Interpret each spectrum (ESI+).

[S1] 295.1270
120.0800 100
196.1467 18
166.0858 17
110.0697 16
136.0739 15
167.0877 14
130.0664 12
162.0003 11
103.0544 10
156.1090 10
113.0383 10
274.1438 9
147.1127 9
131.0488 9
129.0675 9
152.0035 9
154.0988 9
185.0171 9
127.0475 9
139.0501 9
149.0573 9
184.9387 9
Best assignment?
Peaks explained: 166.0858 C9H12NO2+, 120.0800 C8H10N+, 113.0383 C9H5+, 103.0544 C8H7+. C14H19N2O5+; most likely C14H18N2O5 as [M+H]+. No structure assigned. (p = 0.92). RT = 1.6 min.
Chance of each structure for C14H18N2O5 [M+H]+: 0.24 Glutamylphenylalanine, NC(CCC(=O)NC(Cc1ccccc1)C(=O)O)C(=O)O; 0.07 Gaburedin A, O=C(O)CCCNC(=O)NC(Cc1ccccc1)C(=O)O; 0.69 something else

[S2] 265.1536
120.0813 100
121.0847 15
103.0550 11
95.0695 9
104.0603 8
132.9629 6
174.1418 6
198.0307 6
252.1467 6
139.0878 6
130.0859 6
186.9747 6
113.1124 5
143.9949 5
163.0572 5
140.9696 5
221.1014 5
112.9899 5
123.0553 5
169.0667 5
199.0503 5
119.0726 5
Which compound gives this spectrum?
Peaks explained: 130.0859 C6H12NO2+, 123.0553 C6H7N2O+, 120.0813 C8H10N+, 103.0550 C8H7+. C14H21N2O3+; most likely C14H20N2O3 as [M+H]+. No structure assigned. (p = 0.90). RT = 2.7 min.
Chance of each structure for C14H20N2O3 [M+H]+: 0.18 Phenylalanylvaline, CC(C)C(NC(=O)C(N)Cc1ccccc1)C(=O)O; 0.82 something else

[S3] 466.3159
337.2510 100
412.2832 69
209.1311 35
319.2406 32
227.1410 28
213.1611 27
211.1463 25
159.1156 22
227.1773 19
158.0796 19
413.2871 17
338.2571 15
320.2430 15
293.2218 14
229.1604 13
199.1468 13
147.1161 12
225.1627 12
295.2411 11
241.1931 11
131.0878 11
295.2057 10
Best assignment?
Main product ions: 412.2832 C26H38NO3+, 337.2510 C24H33O+. C26H43NO6, [M+H]+: glycocholic acid or an isomer (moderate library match). CC(CCC(=O)NCC(=O)O)C1CCC2C3C(O)CC4CC(O)CCC4(C)C3CC(O)C12C. RT = 5.1 min

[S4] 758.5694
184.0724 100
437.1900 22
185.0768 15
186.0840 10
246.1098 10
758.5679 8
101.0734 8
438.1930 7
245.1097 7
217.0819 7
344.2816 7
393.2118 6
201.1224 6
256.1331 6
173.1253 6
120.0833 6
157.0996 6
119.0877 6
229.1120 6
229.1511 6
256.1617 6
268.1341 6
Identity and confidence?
phosphatidylcholine; PC 34:2; C42H80NO8P; [M+H]+. RT = 6.0 min

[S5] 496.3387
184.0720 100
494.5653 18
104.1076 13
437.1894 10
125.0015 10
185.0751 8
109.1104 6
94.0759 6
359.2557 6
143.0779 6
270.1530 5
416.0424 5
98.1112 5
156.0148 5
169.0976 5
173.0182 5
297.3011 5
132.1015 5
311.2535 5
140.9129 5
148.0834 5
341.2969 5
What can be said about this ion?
Fragments: 359.2557 C23H35O3+, 169.0976 C6H18O3P+, 132.1015 C6H14NO2+, 104.1076 C5H14NO+. Lipid: LPC 16:0 (C24H50NO7P, [M+H]+). RT = 6.1 min

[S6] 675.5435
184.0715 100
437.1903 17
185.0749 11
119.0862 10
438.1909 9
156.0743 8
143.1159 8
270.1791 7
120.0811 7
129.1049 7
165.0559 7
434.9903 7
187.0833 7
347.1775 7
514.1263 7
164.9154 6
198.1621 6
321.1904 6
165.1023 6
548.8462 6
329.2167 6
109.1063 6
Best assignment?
sphingomyelin; SM 32:1;O2; C37H75N2O6P; [M+H]+. RT = 6.1 min

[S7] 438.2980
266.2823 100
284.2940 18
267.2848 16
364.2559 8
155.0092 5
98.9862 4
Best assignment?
Fragments: 284.2940 C18H38NO+, 266.2823 C18H36N+, 155.0092 C3H8O5P+. C21H45NO6P+; most likely C21H44NO6P as [M+H]+. No structure assigned. Likely class: Glycerophospholipids. (p = 0.93). RT = 6.6 min

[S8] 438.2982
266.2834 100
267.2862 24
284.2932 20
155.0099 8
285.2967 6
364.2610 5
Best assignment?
Fragments: 364.2610 C18H39NO4P+, 284.2932 C18H38NO+, 266.2834 C18H36N+, 155.0099 C3H8O5P+. Level 3: C21H44NO6P | [M+H]+ | LPE O-16:1 or isomer. The chain is known only by its carbons and double bonds. RT = 6.7 min

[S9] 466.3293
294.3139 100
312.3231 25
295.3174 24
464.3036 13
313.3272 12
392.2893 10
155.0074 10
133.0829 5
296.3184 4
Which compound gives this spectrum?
Assigned ions: 392.2893 C20H43NO4P+, 312.3231 C20H42NO+, 294.3139 C20H40N+. C23H49NO6P+; most likely C23H48NO6P as [M+H]+. No structure assigned. (p = 0.95). RT = 7.1 min.
Chance of each structure for C23H48NO6P [M+H]+: 0.09 CCCCCCCCC=CCCCCCCCCNCCOP(=O)(O)OCC(O)CO (in silico); 0.91 something else

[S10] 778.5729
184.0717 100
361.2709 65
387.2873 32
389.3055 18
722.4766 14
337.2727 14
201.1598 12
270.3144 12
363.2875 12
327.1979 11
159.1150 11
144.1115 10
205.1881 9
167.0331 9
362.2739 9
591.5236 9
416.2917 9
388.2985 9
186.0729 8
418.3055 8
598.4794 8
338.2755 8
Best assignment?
Tentative composition C45H81NO7P+. (p = 0.74). RT = 7.5 min

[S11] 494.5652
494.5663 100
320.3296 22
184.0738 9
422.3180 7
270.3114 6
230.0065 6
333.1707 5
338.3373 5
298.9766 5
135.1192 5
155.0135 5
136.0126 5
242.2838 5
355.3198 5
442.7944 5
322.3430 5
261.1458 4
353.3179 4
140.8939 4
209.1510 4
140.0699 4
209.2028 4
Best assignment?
No annotation. RT = 7.6 min

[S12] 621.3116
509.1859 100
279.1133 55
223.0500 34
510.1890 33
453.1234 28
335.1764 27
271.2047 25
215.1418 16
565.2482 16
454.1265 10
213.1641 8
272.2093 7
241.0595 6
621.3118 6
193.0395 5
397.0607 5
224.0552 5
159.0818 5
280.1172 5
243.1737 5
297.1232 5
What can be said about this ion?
Peaks explained: 565.2482 C29H43O7P2+, 509.1859 C25H35O7P2+, 453.1234 C21H27O7P2+, 279.1133 C15H20O3P+, 271.2047 C19H27O+, 215.1418 C15H19O+. C33H51O7P2+; most likely C33H50O7P2 as [M+H]+. No structure assigned. (p = 0.93). RT = 9.3 min.
Chance of each structure for C33H50O7P2 [M+H]+: 0.30 CC(C)(C)c1ccc(OP2OCC3(CO2)COP(=O)(Oc2ccc(C(C)(C)C)cc2C(C)(C)C)OC3)c(C(C)(C)C)c1; 0.04 CC(C)(C)c1ccc(OP2(=O)OCC3(CO2)COP(=O)(c2ccc(C(C)(C)C)cc2C(C)(C)C)OC3)c(C(C)(C)C)c1 (in silico); 0.66 something else

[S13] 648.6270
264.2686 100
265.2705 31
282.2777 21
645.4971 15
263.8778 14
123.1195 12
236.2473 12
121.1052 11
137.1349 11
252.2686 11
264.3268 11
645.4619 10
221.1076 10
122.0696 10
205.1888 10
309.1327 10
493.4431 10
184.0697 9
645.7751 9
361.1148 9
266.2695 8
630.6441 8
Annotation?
Fragment formulas: 282.2777 C18H36NO+, 264.2686 C18H34N+, 252.2686 C17H34N+. Lipid: Cer 18:1;O2/24:1 (C42H81NO3, [M+H]+). RT = 9.5 min

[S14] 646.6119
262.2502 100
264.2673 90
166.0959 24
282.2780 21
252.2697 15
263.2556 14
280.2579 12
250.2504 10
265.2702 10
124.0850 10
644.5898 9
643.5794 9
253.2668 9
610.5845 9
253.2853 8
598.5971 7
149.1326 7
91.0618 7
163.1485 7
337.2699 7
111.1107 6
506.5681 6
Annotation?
Fragments: 282.2780 C18H36NO+, 264.2673 C18H34N+, 262.2502 C18H32N+, 250.2504 C17H32N+. Level 3: Cer 42:3;O2 | C42H79NO3 | [M+H]+. RT = 10.6 min

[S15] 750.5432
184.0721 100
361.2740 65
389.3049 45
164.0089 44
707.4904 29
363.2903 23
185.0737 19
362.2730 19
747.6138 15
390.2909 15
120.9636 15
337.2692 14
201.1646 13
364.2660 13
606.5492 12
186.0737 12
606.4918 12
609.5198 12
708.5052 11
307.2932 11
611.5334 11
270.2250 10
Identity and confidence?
Peaks explained: 389.3049 C25H41O3+, 361.2740 C23H37O3+, 164.0089 C4H7NO4P+. Level 4: C43H77NO7P+. RT = 11.2 min

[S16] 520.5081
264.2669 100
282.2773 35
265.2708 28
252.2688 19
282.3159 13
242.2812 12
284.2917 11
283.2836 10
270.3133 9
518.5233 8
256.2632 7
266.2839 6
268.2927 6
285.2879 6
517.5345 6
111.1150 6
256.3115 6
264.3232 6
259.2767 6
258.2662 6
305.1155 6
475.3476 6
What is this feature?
Main product ions: 282.2773 C18H36NO+, 264.2669 C18H34N+. Level 3: Cer 18:1;O2/16:0 | C34H67NO3 | [M+H-H2O]+. RT = 11.2 min

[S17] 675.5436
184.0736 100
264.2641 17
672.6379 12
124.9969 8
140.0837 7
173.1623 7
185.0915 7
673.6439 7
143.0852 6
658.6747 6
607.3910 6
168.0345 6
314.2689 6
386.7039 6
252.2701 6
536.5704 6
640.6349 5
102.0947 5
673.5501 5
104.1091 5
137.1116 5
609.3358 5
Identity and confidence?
Fragment formulas: 314.2689 C18H36NO3+, 185.0915 C8H13N2O3+, 143.0852 C11H11+, 124.9969 C4HN2O3+. SM 32:1;O2, C37H75N2O6P, [M+H]+; sphingomyelin by its class-specific fragments. Only the total of carbons and double bonds is known. RT = 11.5 min

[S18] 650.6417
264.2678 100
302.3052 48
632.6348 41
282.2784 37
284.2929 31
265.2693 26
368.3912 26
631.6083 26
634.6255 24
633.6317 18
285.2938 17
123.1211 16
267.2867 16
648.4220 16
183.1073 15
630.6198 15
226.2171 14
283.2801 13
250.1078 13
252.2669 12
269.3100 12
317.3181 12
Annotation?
Assigned ions: 632.6348 C42H82NO2+, 302.3052 C18H40NO2+, 264.2678 C18H34N+. Level 3: Cer 18:1;O2/24:0 | C42H83NO3 | [M+H]+. RT = 11.9 min

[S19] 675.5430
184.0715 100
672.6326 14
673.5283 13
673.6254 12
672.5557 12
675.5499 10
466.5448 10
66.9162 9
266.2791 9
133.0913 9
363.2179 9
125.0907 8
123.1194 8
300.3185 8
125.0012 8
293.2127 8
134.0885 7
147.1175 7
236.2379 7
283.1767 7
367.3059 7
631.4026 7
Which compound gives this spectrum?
Peaks explained: 367.3059 C18H44N2O3P+, 283.1767 C11H28N2O4P+, 236.2379 C16H30N+. SM 32:1;O2, C37H75N2O6P, [M+H]+; sphingomyelin by its class-specific fragments. RT = 12.3 min

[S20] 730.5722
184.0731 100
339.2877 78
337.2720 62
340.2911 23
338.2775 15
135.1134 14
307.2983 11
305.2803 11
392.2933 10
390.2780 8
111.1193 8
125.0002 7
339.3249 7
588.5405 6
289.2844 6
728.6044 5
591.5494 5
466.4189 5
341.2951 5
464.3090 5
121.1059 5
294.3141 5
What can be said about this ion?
Assigned ions: 339.2877 C21H39O3+, 337.2720 C21H37O3+, 307.2983 C21H39O+. Ion formula C41H81NO7P+; adduct and structure open. (p = 1.00). RT = 12.4 min

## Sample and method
Organism: Homo sapiens
Instrument: maXis
Sample: material: cystic fibrosis sputum; treatment: uncultured sputum; clinical group: cystic fibrosis
Project: WinCF pH Experiment Dec 2015
